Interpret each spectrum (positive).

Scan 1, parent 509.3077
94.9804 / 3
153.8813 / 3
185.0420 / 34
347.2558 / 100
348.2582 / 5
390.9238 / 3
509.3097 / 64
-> C26H46NaO8+; most likely C26H46O8 as [M+Na]+. No structure assigned. Estimated probability 0.97. Retention time: 290 s.
Annotated peaks: m/z 509.3097 C26H46NaO8+ (precursor); m/z 347.2558 C20H36NaO3+; m/z 185.0420 C6H10NaO5+

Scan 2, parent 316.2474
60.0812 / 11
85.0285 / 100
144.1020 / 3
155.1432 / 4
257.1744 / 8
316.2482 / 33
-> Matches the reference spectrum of CAR 10:0: C17H33NO4, ion [M+H]+. The spectrum gives chain length, not branching or attachment site. Class: acylcarnitine. Retention time: 281 s.
Annotated peaks: m/z 316.2482 C17H34NO4+ (precursor); m/z 257.1744 C14H25O4+ loss of C3H9N; m/z 155.1432 C10H19O+; m/z 144.1020 C7H14NO2+; m/z 85.0285 C4H5O2+; m/z 60.0812 C3H10N+

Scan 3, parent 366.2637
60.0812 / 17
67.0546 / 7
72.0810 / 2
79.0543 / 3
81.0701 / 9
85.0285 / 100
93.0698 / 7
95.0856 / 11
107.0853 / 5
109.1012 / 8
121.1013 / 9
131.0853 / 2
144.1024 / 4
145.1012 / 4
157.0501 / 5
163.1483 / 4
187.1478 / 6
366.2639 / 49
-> Ion formula C21H36NO4+; adduct and structure open. Class: Fatty Acyls. Estimated probability 1.00. Retention time: 304 s.
Annotated peaks: m/z 366.2639 C21H36NO4+ (precursor); m/z 187.1478 C14H19+; m/z 157.0501 C7H9O4+; m/z 144.1024 C7H14NO2+; m/z 121.1013 C9H13+; m/z 109.1012 C8H13+; m/z 107.0853 C8H11+; m/z 95.0856 C7H11+; m/z 93.0698 C7H9+; m/z 85.0285 C4H5O2+; m/z 81.0701 C6H9+; m/z 67.0546 C5H7+; m/z 60.0812 C3H10N+

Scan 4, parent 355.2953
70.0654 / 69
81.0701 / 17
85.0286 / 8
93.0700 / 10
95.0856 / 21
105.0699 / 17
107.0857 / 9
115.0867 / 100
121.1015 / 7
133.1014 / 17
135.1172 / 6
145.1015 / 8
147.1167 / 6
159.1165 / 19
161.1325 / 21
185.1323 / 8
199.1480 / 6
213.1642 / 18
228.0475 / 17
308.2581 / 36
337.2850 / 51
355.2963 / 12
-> C20H39N2O3+; most likely C20H38N2O3 as [M+H]+. No structure assigned. Class: Carboxylic acids and derivatives. Estimated probability 0.78. Retention time: 310 s.
Annotated peaks: m/z 355.2963 C20H39N2O3+ (precursor); m/z 337.2850 C20H37N2O2+ loss of H2O; m/z 308.2581 C19H34NO2+ loss of CH5NO; m/z 185.1323 C14H17+; m/z 161.1325 C12H17+; m/z 159.1165 C12H15+; m/z 147.1167 C11H15+; m/z 145.1015 C11H13+; m/z 135.1172 C10H15+; m/z 133.1014 C10H13+; m/z 121.1015 C9H13+; m/z 115.0867 C5H11N2O+; m/z 107.0857 C8H11+; m/z 105.0699 C8H9+; m/z 95.0856 C7H11+; m/z 93.0700 C7H9+; m/z 85.0286 C4H5O2+; m/z 81.0701 C6H9+; m/z 70.0654 C4H8N+

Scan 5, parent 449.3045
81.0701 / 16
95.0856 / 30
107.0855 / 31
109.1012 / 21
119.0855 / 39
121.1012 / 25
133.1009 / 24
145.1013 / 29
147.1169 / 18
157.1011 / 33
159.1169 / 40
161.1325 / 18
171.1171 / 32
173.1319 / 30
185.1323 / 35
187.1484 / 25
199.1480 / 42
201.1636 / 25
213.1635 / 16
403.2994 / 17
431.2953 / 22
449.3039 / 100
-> Ion formula C30H41O3+; adduct and structure open. Estimated probability 1.00. Retention time: 304 s.
Annotated peaks: m/z 449.3039 C30H41O3+ (precursor); m/z 431.2953 C30H39O2+ loss of H2O; m/z 403.2994 C29H39O+ loss of CH2O2; m/z 213.1635 C16H21+; m/z 201.1636 C15H21+; m/z 199.1480 C15H19+; m/z 187.1484 C14H19+; m/z 185.1323 C14H17+; m/z 173.1319 C13H17+; m/z 171.1171 C13H15+; m/z 161.1325 C12H17+; m/z 159.1169 C12H15+; m/z 157.1011 C12H13+; m/z 147.1169 C11H15+; m/z 145.1013 C11H13+; m/z 133.1009 C10H13+; m/z 121.1012 C9H13+; m/z 119.0855 C9H11+; m/z 109.1012 C8H13+; m/z 107.0855 C8H11+; m/z 95.0856 C7H11+; m/z 81.0701 C6H9+

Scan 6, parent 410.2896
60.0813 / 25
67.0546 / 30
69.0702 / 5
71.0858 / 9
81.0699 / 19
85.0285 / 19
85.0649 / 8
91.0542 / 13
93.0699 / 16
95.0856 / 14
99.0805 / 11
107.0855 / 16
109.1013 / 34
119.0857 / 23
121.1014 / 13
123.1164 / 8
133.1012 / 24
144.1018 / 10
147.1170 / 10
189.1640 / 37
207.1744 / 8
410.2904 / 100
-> [M+H]+ of CAR 16:3;O, C23H39NO5 (rule-based lipid annotation). The places of the oxygens and of any double bond are not determined. Retention time: 312 s.
Annotated peaks: m/z 410.2904 C23H40NO5+ (precursor); m/z 207.1744 C14H23O+; m/z 189.1640 C14H21+; m/z 147.1170 C11H15+; m/z 144.1018 C7H14NO2+; m/z 133.1012 C10H13+; m/z 123.1164 C9H15+; m/z 121.1014 C9H13+; m/z 119.0857 C9H11+; m/z 109.1013 C8H13+; m/z 107.0855 C8H11+; m/z 99.0805 C6H11O+; m/z 95.0856 C7H11+; m/z 93.0699 C7H9+; m/z 91.0542 C7H7+; m/z 85.0649 C5H9O+; m/z 85.0285 C4H5O2+; m/z 81.0699 C6H9+; m/z 71.0858 C5H11+; m/z 69.0702 C5H9+; m/z 67.0546 C5H7+; m/z 60.0813 C3H10N+

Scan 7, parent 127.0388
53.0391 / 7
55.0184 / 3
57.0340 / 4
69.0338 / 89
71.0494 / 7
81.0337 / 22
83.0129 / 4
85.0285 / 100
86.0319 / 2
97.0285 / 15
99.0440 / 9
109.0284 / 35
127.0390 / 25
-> Level 3: related to the [M+H-H2O]+ ion of Monomethyl glutaric acid, COC(=O)CCCC(=O)O, with -H2 (-2.0157 Da). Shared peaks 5, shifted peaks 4. That gives C6H7O3+. The scaffold is a hypothesis. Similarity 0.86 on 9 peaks. Retention time: 303 s.
Annotated peaks: m/z 127.0390 C6H7O3+ (precursor); m/z 109.0284 C6H5O2+ loss of H2O; m/z 99.0440 C5H7O2+ loss of CO; m/z 97.0285 C5H5O2+ loss of CH2O; m/z 85.0285 C4H5O2+ loss of C2H2O; m/z 83.0129 C4H3O2+ loss of C2H4O; m/z 81.0337 C5H5O+ loss of CH2O2; m/z 71.0494 C4H7O+ loss of C2O2; m/z 69.0338 C4H5O+ loss of C2H2O2; m/z 57.0340 C3H5O+ loss of C3H2O2; m/z 55.0184 C3H3O+ loss of C3H4O2; m/z 53.0391 C4H5+ loss of C2H2O3

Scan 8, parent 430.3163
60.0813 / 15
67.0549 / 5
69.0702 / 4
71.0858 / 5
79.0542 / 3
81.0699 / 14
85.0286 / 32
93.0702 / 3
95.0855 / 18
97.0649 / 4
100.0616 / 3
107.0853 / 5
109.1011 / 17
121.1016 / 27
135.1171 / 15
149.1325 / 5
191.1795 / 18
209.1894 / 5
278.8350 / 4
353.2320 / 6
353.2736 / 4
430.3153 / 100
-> CAR 16:1;O2, C23H43NO6, [M+H]+; acylcarnitine by its class-specific fragments. Retention time: 290 s.
Annotated peaks: m/z 430.3153 C23H44NO6+ (precursor); m/z 353.2320 C20H33O5+ loss of C3H11NO; m/z 209.1894 C14H25O+; m/z 191.1795 C14H23+; m/z 149.1325 C11H17+; m/z 135.1171 C10H15+; m/z 121.1016 C9H13+; m/z 109.1011 C8H13+; m/z 107.0853 C8H11+; m/z 97.0649 C6H9O+; m/z 95.0855 C7H11+; m/z 93.0702 C7H9+; m/z 85.0286 C4H5O2+; m/z 81.0699 C6H9+; m/z 79.0542 C6H7+; m/z 71.0858 C5H11+; m/z 69.0702 C5H9+; m/z 67.0549 C5H7+; m/z 60.0813 C3H10N+

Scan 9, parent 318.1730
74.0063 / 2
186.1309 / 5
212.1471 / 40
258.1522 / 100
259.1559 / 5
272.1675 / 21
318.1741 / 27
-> C15H28NO4S+; most likely C15H27NO4S as [M+H]+. No structure assigned. Class: Carboxylic acids and derivatives. Estimated probability 0.82. Retention time: 271 s.
Annotated peaks: m/z 318.1741 C15H28NO4S+ (precursor); m/z 272.1675 C14H26NO2S+ loss of CH2O2; m/z 258.1522 C13H24NO2S+ loss of C2H4O2; m/z 212.1471 C12H22NS+; m/z 186.1309 C10H20NS+

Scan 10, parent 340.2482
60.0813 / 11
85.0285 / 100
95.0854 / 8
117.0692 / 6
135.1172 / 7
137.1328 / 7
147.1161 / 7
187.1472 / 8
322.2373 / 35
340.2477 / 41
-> Ion formula C19H34NO4+; adduct and structure open. Class: Fatty Acyls. Estimated probability 1.00. Retention time: 289 s.
Annotated peaks: m/z 340.2477 C19H34NO4+ (precursor); m/z 322.2373 C19H32NO3+ loss of H2O; m/z 147.1161 C11H15+; m/z 137.1328 C10H17+; m/z 135.1172 C10H15+; m/z 117.0692 C9H9+; m/z 95.0854 C7H11+; m/z 85.0285 C4H5O2+; m/z 60.0813 C3H10N+

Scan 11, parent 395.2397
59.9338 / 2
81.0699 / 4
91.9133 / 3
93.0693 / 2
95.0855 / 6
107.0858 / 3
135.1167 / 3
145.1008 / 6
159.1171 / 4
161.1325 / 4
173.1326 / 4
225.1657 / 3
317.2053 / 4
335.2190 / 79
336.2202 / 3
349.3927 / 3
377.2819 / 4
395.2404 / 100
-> C20H36NaO6+; most likely C20H36O6 as [M+Na]+. No structure assigned. Estimated probability 0.95. Retention time: 297 s.
Annotated peaks: m/z 395.2404 C20H36NaO6+ (precursor); m/z 335.2190 C18H32NaO4+ loss of C2H4O2; m/z 173.1326 C13H17+; m/z 161.1325 C12H17+; m/z 159.1171 C12H15+; m/z 145.1008 C11H13+; m/z 95.0855 C7H11+; m/z 81.0699 C6H9+

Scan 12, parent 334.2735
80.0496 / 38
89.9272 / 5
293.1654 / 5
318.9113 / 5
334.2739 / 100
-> Ion formula C21H36NO2+; adduct and structure open. Estimated probability 0.98. Retention time: 301 s.
Annotated peaks: m/z 334.2739 C21H36NO2+ (precursor); m/z 80.0496 C5H6N+

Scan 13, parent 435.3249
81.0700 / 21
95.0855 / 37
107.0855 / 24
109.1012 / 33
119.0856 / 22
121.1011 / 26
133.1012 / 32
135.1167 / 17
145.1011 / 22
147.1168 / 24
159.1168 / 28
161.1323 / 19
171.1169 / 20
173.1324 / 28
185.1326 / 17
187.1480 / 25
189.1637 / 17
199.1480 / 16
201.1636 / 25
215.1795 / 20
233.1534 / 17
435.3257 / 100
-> Ion formula C30H43O2+; adduct and structure open. Estimated probability 1.00. Retention time: 316 s.
Annotated peaks: m/z 435.3257 C30H43O2+ (precursor); m/z 233.1534 C15H21O2+; m/z 215.1795 C16H23+; m/z 201.1636 C15H21+; m/z 199.1480 C15H19+; m/z 189.1637 C14H21+; m/z 187.1480 C14H19+; m/z 185.1326 C14H17+; m/z 173.1324 C13H17+; m/z 171.1169 C13H15+; m/z 161.1323 C12H17+; m/z 159.1168 C12H15+; m/z 147.1168 C11H15+; m/z 145.1011 C11H13+; m/z 135.1167 C10H15+; m/z 133.1012 C10H13+; m/z 121.1011 C9H13+; m/z 119.0856 C9H11+; m/z 109.1012 C8H13+; m/z 107.0855 C8H11+; m/z 95.0855 C7H11+; m/z 81.0700 C6H9+

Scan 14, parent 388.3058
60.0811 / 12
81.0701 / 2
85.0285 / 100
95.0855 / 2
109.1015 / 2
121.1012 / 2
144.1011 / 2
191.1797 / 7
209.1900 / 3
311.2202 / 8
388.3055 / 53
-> Lipid: CAR 14:0;O (C21H41NO5, [M+H]+). Retention time: 288 s.
Annotated peaks: m/z 388.3055 C21H42NO5+ (precursor); m/z 191.1797 C14H23+; m/z 85.0285 C4H5O2+; m/z 60.0811 C3H10N+

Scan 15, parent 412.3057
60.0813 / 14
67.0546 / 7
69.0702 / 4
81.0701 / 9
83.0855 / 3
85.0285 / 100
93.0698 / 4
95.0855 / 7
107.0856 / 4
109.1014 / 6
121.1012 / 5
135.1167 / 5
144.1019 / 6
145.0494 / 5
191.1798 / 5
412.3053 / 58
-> Fragments are those of a acylcarnitine. Mass fits CAR 16:2;O, C23H41NO5, as [M+H]+. Retention time: 315 s.
Annotated peaks: m/z 412.3053 C23H42NO5+ (precursor); m/z 191.1798 C14H23+; m/z 145.0494 C6H9O4+; m/z 144.1019 C7H14NO2+; m/z 135.1167 C10H15+; m/z 121.1012 C9H13+; m/z 109.1014 C8H13+; m/z 95.0855 C7H11+; m/z 93.0698 C7H9+; m/z 85.0285 C4H5O2+; m/z 81.0701 C6H9+; m/z 67.0546 C5H7+; m/z 60.0813 C3H10N+

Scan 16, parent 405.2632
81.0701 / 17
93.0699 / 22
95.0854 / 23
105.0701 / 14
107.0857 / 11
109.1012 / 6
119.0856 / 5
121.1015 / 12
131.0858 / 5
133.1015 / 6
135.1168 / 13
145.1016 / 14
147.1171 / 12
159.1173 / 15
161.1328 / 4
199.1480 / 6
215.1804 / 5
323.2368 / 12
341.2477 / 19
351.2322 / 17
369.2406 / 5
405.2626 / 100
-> Ion formula C24H37O5+; adduct and structure open. Class: Steroids and steroid derivatives. Estimated probability 1.00. Retention time: 292 s.
Annotated peaks: m/z 405.2626 C24H37O5+ (precursor); m/z 351.2322 C24H31O2+ loss of 3 H2O; m/z 341.2477 C23H33O2+ loss of CH2O2 + H2O; m/z 323.2368 C23H31O+ loss of CH6O4; m/z 215.1804 C16H23+; m/z 199.1480 C15H19+; m/z 161.1328 C12H17+; m/z 159.1173 C12H15+; m/z 147.1171 C11H15+; m/z 145.1016 C11H13+; m/z 135.1168 C10H15+; m/z 133.1015 C10H13+; m/z 131.0858 C10H11+; m/z 121.1015 C9H13+; m/z 119.0856 C9H11+; m/z 109.1012 C8H13+; m/z 107.0857 C8H11+; m/z 105.0701 C8H9+; m/z 95.0854 C7H11+; m/z 93.0699 C7H9+; m/z 81.0701 C6H9+

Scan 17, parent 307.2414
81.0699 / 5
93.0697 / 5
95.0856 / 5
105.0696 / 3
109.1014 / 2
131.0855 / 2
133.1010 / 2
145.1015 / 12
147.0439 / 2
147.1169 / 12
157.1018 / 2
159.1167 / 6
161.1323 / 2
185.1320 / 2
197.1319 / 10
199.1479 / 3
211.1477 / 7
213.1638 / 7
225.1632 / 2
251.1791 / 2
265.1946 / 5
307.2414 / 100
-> Ion formula C23H31+; adduct and structure open. Another ion of the same compound would help confirm this. Estimated probability 0.91. Retention time: 278 s.
Annotated peaks: m/z 307.2414 C23H31+ (precursor); m/z 265.1946 C20H25+ loss of C3H6; m/z 251.1791 C19H23+ loss of C4H8; m/z 225.1632 C17H21+ loss of C6H10; m/z 213.1638 C16H21+ loss of C7H10; m/z 211.1477 C16H19+ loss of C7H12; m/z 199.1479 C15H19+; m/z 197.1319 C15H17+; m/z 185.1320 C14H17+; m/z 161.1323 C12H17+; m/z 159.1167 C12H15+; m/z 157.1018 C12H13+; m/z 147.1169 C11H15+; m/z 145.1015 C11H13+; m/z 133.1010 C10H13+; m/z 131.0855 C10H11+; m/z 109.1014 C8H13+; m/z 105.0696 C8H9+; m/z 95.0856 C7H11+; m/z 93.0697 C7H9+; m/z 81.0699 C6H9+

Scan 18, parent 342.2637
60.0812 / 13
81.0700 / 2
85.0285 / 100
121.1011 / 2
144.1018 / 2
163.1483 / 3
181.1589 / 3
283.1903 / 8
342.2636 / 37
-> [M+H]+ of CAR 12:1, C19H35NO4 (rule-based lipid annotation). Retention time: 299 s.
Annotated peaks: m/z 342.2636 C19H36NO4+ (precursor); m/z 283.1903 C16H27O4+ loss of C3H9N; m/z 85.0285 C4H5O2+; m/z 60.0812 C3H10N+

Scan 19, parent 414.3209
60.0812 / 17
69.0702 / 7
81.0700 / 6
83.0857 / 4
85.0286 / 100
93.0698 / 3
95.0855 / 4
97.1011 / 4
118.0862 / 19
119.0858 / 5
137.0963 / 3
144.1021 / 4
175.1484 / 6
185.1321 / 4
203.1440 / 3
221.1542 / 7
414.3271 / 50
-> Fragments are those of a acylcarnitine. Mass fits CAR 16:1;O, C23H43NO5, as [M+H]+. Retention time: 287 s.
Annotated peaks: m/z 221.1542 C14H21O2+; m/z 175.1484 C13H19+; m/z 144.1021 C7H14NO2+; m/z 119.0858 C9H11+; m/z 118.0862 C5H12NO2+; m/z 85.0286 C4H5O2+; m/z 83.0857 C6H11+; m/z 81.0700 C6H9+; m/z 69.0702 C5H9+; m/z 60.0812 C3H10N+

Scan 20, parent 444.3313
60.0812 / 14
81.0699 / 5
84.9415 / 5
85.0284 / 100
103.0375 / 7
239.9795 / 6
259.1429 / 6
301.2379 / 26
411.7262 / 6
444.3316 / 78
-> CAR 17:1;O2, C24H45NO6, [M+H]+; acylcarnitine by its class-specific fragments. Only the carbons, unsaturation and extra oxygens of the chain are known. Retention time: 312 s.
Annotated peaks: m/z 444.3316 C24H46NO6+ (precursor); m/z 301.2379 C17H33O4+; m/z 85.0284 C4H5O2+; m/z 81.0699 C6H9+; m/z 60.0812 C3H10N+

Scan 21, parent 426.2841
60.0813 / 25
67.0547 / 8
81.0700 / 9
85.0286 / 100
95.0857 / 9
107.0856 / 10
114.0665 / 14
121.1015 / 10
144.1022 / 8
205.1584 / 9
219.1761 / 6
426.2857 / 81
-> CAR 16:3;O2, C23H39NO6, [M+H]+; acylcarnitine by its class-specific fragments. Retention time: 272 s.
Annotated peaks: m/z 426.2857 C23H40NO6+ (precursor); m/z 205.1584 C14H21O+; m/z 144.1022 C7H14NO2+; m/z 121.1015 C9H13+; m/z 107.0856 C8H11+; m/z 95.0857 C7H11+; m/z 85.0286 C4H5O2+; m/z 81.0700 C6H9+; m/z 67.0547 C5H7+; m/z 60.0813 C3H10N+

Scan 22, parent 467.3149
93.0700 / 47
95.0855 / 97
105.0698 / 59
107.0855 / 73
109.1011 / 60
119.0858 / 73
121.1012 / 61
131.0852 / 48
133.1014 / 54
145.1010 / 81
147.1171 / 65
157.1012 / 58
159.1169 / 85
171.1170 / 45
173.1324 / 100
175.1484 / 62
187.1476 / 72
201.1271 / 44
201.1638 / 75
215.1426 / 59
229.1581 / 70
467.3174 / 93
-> Level 3: related to the [M+H-H2O]+ ion of Asiatic Acid, CC1CCC2(C(=O)O)CCC3(C)C(=CCC4C5(C)CC(O)C(O)C(C)(CO)C5CCC43C)C2C1C, with -H4 (-4.0313 Da). 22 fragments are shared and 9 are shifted. Ion formula C30H43O4+. The link is tentative. Retention time: 276 s.
Annotated peaks: m/z 467.3174 C30H43O4+ (precursor); m/z 215.1426 C15H19O+; m/z 201.1638 C15H21+; m/z 201.1271 C14H17O+; m/z 187.1476 C14H19+; m/z 175.1484 C13H19+; m/z 173.1324 C13H17+; m/z 171.1170 C13H15+; m/z 159.1169 C12H15+; m/z 157.1012 C12H13+; m/z 147.1171 C11H15+; m/z 145.1010 C11H13+; m/z 133.1014 C10H13+; m/z 131.0852 C10H11+; m/z 121.1012 C9H13+; m/z 119.0858 C9H11+; m/z 109.1011 C8H13+; m/z 107.0855 C8H11+; m/z 105.0698 C8H9+; m/z 95.0855 C7H11+; m/z 93.0700 C7H9+

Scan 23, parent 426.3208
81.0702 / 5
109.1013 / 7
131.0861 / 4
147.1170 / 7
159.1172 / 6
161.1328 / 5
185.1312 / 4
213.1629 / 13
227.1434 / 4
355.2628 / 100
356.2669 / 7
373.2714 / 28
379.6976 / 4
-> Putatively cholic acid (C24H40O5, [M+NH4]+): CC(CCC(=O)O)C1CCC2C3C(O)CC4CC(O)CCC4(C)C3CC(O)C12C. Compound class: Lipids and lipid-like molecules > Steroids and steroid derivatives. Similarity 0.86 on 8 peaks. Retention time: 295 s.
Annotated peaks: m/z 355.2628 C24H35O2+ loss of H9NO3; m/z 227.1434 C16H19O+; m/z 213.1629 C16H21+; m/z 161.1328 C12H17+; m/z 159.1172 C12H15+; m/z 147.1170 C11H15+

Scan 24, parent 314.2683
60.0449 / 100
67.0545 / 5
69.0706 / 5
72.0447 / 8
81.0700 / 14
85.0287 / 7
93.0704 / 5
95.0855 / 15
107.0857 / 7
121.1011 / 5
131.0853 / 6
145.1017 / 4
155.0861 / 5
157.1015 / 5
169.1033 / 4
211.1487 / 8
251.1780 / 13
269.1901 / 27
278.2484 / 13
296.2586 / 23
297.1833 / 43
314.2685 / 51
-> Ion formula C18H36NO3+; adduct and structure open. Estimated probability 1.00. Retention time: 272 s.
Annotated peaks: m/z 314.2685 C18H36NO3+ (precursor); m/z 296.2586 C18H34NO2+ loss of H2O; m/z 278.2484 C18H32NO+ loss of 2 H2O; m/z 157.1015 C12H13+; m/z 145.1017 C11H13+; m/z 131.0853 C10H11+; m/z 121.1011 C9H13+; m/z 107.0857 C8H11+; m/z 95.0855 C7H11+; m/z 93.0704 C7H9+; m/z 85.0287 C4H5O2+; m/z 81.0700 C6H9+; m/z 72.0447 C3H6NO+; m/z 69.0706 C5H9+; m/z 67.0545 C5H7+; m/z 60.0449 C2H6NO+
Chance of each structure for C18H35NO3 [M+H]+: 12-[5-hydroxy-6-(hydroxymethyl)piperidin-2-yl]dodecan-2-one, CC(=O)CCCCCCCCCCC1CCC(O)C(CO)N1 14%; Prosopinine, CCC(=O)CCCCCCCCCC1CCC(O)C(CO)N1 9%; 12-[5-hydroxy-6-(hydroxymethyl)piperidin-2-yl]dodecan-6-one, CCCCCC(=O)CCCCCCC1CCC(O)C(CO)N1 4%; not listed 73%

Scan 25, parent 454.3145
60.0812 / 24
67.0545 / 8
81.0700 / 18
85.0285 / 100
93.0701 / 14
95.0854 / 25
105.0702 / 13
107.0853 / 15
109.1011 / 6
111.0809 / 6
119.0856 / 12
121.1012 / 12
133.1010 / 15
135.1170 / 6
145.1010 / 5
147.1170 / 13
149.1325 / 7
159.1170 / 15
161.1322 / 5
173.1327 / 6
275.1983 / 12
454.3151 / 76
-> Level 3: CAR 18:3;O2 | C25H43NO6 | [M+H]+. Retention time: 298 s.
Annotated peaks: m/z 454.3151 C25H44NO6+ (precursor); m/z 173.1327 C13H17+; m/z 161.1322 C12H17+; m/z 159.1170 C12H15+; m/z 149.1325 C11H17+; m/z 147.1170 C11H15+; m/z 145.1010 C11H13+; m/z 135.1170 C10H15+; m/z 133.1010 C10H13+; m/z 121.1012 C9H13+; m/z 119.0856 C9H11+; m/z 111.0809 C7H11O+; m/z 109.1011 C8H13+; m/z 107.0853 C8H11+; m/z 105.0702 C8H9+; m/z 95.0854 C7H11+; m/z 93.0701 C7H9+; m/z 85.0285 C4H5O2+; m/z 81.0700 C6H9+; m/z 67.0545 C5H7+; m/z 60.0812 C3H10N+

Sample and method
Organism or sample type: Mus musculus
MS platform: Q Exactive
Sample: material: feces; social defeat: SD; strain: C57BL/6N; method: C18 reverse phase, positive mode, Q Exactive; latitude and longitude as deposited: 40.10 N, 107.25 W; treatment: heat-killed Mycobacterium vaccae immunization (vs vehicle); time: day 62; setting: normal light:dark cycle
Dataset: ONR Primary - Stool
Repository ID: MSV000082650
